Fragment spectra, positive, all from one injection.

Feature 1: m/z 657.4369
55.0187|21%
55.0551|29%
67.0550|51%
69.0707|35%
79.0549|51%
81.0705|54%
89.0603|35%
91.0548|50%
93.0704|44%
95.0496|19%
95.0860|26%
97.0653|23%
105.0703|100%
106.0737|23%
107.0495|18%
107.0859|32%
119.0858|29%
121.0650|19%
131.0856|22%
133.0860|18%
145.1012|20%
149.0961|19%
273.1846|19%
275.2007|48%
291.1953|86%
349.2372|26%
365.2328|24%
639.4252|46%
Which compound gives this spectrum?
Composition C39H61O8+; not identified further. Collision energy 27.5.

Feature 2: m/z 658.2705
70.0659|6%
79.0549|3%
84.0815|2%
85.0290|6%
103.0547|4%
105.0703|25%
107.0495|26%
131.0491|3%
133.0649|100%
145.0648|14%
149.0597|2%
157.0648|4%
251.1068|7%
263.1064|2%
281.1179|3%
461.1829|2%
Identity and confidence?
Ion C30H44NO15+, likely [M+NH4]+ of C30H40O15; structure open. Collision energy 27.5.

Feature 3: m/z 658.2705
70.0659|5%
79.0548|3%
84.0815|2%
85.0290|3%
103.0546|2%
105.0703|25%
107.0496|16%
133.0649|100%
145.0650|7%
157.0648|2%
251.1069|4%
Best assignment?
Fragments: 145.0650 C10H9O+, 133.0649 C9H9O+, 107.0496 C7H7O+, 105.0703 C8H9+. Ion C30H44NO15+, likely [M+NH4]+ of C30H40O15; structure open. Collision energy 27.5.

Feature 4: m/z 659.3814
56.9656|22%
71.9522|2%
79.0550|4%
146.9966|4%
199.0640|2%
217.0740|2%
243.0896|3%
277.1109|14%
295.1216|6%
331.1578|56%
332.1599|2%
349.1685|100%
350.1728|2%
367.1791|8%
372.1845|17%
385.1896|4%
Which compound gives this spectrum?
Not annotated. Collision energy 27.5.

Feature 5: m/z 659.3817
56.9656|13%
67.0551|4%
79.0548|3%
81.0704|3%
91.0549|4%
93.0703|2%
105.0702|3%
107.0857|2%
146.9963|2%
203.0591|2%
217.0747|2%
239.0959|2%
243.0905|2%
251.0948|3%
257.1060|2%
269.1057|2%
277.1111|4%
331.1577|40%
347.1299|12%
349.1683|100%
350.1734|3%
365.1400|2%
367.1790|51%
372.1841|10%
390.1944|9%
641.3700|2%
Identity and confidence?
Not annotated. Collision energy 27.5.

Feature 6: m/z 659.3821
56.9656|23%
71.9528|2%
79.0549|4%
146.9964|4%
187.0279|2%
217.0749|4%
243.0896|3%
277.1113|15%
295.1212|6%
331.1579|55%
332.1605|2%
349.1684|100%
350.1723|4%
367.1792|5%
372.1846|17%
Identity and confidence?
Unknown. Collision energy 27.5.

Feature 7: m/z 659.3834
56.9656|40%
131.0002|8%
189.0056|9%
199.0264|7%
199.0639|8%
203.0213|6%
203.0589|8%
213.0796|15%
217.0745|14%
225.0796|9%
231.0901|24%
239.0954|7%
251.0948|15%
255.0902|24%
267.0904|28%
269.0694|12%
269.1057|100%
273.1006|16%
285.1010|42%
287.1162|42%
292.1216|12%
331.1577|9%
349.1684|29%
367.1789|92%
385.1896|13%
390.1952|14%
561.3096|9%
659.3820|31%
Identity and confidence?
No annotation. Collision energy 27.5.

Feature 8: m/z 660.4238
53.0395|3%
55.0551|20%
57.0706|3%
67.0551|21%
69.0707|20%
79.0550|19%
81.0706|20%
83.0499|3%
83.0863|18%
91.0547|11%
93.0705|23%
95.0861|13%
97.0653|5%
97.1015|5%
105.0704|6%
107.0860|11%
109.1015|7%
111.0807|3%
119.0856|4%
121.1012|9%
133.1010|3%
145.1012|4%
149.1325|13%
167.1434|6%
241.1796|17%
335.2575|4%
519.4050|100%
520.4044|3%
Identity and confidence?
Composition C34H63NO9P+; not identified further. Likely class: Glycerophospholipids. Collision energy 27.5.

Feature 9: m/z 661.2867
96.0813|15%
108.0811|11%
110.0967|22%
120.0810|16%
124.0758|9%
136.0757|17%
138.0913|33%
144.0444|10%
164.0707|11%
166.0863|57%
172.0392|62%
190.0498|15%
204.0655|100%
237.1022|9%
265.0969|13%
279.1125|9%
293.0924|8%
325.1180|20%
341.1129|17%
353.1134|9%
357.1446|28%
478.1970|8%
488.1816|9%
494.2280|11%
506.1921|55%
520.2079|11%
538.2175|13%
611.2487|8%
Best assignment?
Ion C35H41N4O9+, likely [M+H]+ of C35H40N4O9; structure open. Likely class: Tetrapyrroles and derivatives. Collision energy 27.5.

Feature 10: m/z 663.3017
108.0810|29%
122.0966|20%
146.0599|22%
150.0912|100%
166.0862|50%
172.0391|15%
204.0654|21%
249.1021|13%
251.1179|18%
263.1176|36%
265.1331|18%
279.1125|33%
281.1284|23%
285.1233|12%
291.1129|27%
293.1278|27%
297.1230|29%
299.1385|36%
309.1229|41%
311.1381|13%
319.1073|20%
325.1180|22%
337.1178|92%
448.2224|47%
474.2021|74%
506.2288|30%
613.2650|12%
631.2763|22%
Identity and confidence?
Ion C35H43N4O9+, likely [M+H]+ of C35H42N4O9; structure open. Likely class: Tetrapyrroles and derivatives. Collision energy 27.5.
Candidates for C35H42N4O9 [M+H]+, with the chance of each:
0.06 CCc1c(Cc2[nH]c3c(c2C)C(=O)C(C(=O)OC)C3c2[nH]c(CC3NC(=O)C(C(O)CO)=C3C)c(C)c2CCC(=O)O)[nH]c(C=O)c1C (in silico)
0.05 COC(=O)C1C(=O)c2c([nH]c(Cc3[nH]c(C=O)c(C)c3CCO)c2C)C1c1[nH]c(CC2NC(=O)C(CCO)=C2C)c(C)c1CCC(=O)O (in silico)
0.03 CC(=O)CCc1c(C2c3[nH]c(Cc4[nH]c(C=O)c(C)c4CCO)c(C)c3C(=O)C2C(=O)O)[nH]c(CC2NC(=O)C(C(O)CO)=C2C)c1C
0.86 not listed

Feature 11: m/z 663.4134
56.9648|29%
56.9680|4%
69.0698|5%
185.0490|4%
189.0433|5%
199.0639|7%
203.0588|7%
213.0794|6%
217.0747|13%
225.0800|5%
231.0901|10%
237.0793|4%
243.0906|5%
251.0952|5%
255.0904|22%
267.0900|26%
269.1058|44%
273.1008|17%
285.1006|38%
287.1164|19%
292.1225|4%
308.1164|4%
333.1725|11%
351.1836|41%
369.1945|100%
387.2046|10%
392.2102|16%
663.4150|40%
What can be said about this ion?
No confident match or formula. Collision energy 27.5.

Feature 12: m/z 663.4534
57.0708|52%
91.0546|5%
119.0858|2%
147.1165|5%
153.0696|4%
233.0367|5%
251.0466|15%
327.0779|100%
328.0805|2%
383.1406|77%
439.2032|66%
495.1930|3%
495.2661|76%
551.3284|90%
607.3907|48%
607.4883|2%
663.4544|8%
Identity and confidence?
Unknown. Collision energy 27.5.

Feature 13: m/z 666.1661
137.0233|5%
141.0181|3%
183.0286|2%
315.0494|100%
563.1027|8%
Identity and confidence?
No annotation. Collision energy 27.5.

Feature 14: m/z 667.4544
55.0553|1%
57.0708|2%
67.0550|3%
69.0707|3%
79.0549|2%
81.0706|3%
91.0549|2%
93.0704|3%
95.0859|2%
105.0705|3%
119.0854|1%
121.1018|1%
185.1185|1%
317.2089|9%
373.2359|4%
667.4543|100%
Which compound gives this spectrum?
Main product ions: 373.2359 C21H34NaO4+, 317.2089 C18H30NaO3+, 93.0704 C7H9+, 81.0706 C6H9+, 69.0707 C5H9+, 67.0550 C5H7+. Ion C39H64NaO7+, likely [M+Na]+ of C39H64O7; structure open. Collision energy 27.5.
Candidates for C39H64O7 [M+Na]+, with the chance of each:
0.41 DG(9D3/9D3/0:0), CCCc1oc(CCCCCCCCC(=O)OCC(CO)OC(=O)CCCCCCCCc2oc(CCC)c(C)c2C)c(C)c1C
0.07 CCCCCCc1ccc(CCCCCCCC(=O)OCC(O)COC(=O)CCCCCCCc2ccc(CCCCCC)o2)o1
0.04 CCCc1oc(CCCCCCCCC(=O)OCC(O)COC(=O)CCCCCCCCc2oc(CCC)c(C)c2C)c(C)c1C (in silico)
0.48 not listed

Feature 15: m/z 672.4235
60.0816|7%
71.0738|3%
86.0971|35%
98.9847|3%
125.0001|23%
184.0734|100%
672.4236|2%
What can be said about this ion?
Main product ions: 184.0734 C5H15NO4P+, 125.0001 C2H6O4P+, 86.0971 C5H12N+. Composition C35H63NO9P+; not identified further. Likely class: Glycerophospholipids. Collision energy 27.5.

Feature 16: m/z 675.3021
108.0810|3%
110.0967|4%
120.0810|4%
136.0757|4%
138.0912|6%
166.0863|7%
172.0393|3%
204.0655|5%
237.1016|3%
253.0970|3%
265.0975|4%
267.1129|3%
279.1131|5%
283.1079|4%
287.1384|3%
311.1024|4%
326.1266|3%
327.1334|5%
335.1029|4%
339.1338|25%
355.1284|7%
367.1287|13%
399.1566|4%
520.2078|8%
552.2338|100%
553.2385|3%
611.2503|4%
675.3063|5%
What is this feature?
Ion C36H43N4O9+, likely [M+H]+ of C36H42N4O9; structure open. Likely class: Tetrapyrroles and derivatives. Collision energy 27.5.

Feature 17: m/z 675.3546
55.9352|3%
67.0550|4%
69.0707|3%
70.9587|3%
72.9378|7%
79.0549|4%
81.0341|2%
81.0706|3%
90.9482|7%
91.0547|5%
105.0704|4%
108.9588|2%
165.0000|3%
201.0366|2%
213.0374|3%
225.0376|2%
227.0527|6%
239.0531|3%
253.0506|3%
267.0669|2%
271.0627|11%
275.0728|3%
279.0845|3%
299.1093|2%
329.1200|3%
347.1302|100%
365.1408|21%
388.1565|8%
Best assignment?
Not annotated. Collision energy 27.5.

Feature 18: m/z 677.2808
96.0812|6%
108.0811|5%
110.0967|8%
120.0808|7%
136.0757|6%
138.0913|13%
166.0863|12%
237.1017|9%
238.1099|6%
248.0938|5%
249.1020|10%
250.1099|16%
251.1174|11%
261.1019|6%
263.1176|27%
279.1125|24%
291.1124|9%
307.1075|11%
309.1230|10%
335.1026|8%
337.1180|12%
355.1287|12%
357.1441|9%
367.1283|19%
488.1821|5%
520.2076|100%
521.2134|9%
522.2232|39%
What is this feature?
Ion C35H41N4O10+, likely [M+H]+ of C35H40N4O10; structure open. Likely class: Tetrapyrroles and derivatives. Collision energy 27.5.

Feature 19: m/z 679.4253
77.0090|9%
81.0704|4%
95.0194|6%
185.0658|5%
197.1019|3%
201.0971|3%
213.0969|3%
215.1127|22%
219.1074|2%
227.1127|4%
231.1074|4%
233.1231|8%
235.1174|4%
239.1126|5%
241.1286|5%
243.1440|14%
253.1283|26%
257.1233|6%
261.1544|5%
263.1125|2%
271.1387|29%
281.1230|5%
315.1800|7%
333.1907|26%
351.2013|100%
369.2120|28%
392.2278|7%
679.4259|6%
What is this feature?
No confident match or formula. Collision energy 27.5.

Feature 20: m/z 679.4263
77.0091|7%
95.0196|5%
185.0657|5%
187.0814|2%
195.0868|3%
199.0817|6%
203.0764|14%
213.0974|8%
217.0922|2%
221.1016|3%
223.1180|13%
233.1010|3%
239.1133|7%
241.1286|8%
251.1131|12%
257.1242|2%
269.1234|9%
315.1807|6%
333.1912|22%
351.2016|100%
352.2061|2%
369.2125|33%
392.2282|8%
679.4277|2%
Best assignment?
No confident match or formula. Collision energy 27.5.

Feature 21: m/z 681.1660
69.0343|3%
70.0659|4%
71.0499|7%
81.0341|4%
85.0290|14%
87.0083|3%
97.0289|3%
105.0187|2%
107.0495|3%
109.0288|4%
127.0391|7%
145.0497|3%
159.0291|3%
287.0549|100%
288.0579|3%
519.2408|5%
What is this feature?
Fragments: 287.0549 C15H11O6+, 85.0290 C4H5O2+, 71.0499 C4H7O+. Ion C30H33O18+, likely [M+H]+ of C30H32O18; structure open. Likely class: Flavonoids. Collision energy 27.5.
Candidates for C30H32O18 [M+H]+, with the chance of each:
0.17 CC1OC(Oc2cc(O)c3c(=O)c(OC4OC(COC(=O)CC(=O)O)C(O)C(O)C4O)c(-c4ccc(O)cc4)oc3c2)C(O)C(O)C1O (in silico)
0.10 Kaempferol 3-(6G-malonylneohesperidoside), CC1OC(OC2C(Oc3c(-c4ccc(O)cc4)oc4cc(O)cc(O)c4c3=O)OC(COC(=O)CC(=O)O)C(O)C2O)C(O)C(O)C1O
0.73 not listed

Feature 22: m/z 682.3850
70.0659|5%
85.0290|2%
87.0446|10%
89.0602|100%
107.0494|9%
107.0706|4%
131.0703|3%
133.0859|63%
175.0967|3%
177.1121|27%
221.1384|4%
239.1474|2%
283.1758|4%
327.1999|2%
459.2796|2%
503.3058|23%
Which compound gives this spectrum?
Ion C28H60NO17+, likely [M+NH4]+ of C28H56O17; structure open. Likely class: Organooxygen compounds. Collision energy 27.5.
Candidates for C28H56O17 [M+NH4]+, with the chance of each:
0.16 OCCOCCOCCOCCOCCOCCOCCOCCOCCOCCOCCOC1OC(CO)C(O)C(O)C1O (in silico)
0.84 not listed

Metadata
Study organism: Cucurbita moschata
Acquired on: Q Exactive
Project: Reference metabolome of Cucurbita moschata, several tissues, redundant spectra removed
